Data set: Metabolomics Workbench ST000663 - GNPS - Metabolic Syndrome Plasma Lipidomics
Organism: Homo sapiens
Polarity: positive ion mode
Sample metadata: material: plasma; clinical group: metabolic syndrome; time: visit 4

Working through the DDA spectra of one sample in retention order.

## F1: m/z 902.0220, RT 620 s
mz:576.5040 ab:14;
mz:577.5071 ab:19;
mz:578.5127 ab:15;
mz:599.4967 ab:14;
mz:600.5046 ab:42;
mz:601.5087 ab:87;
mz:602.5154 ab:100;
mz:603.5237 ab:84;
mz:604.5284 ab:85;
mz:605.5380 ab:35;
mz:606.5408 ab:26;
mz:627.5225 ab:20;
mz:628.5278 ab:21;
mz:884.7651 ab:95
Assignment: Not annotated.

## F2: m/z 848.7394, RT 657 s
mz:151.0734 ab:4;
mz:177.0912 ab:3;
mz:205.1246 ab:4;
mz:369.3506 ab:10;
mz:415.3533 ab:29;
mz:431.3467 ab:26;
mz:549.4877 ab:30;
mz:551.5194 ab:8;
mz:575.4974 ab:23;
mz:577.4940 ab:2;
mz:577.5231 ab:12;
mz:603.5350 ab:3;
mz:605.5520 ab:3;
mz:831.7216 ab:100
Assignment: Not annotated.

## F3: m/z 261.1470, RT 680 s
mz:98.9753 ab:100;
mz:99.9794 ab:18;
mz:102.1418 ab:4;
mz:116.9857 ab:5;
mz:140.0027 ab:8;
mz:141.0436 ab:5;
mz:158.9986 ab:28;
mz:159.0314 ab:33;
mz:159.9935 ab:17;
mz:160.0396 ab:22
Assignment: Unassigned.
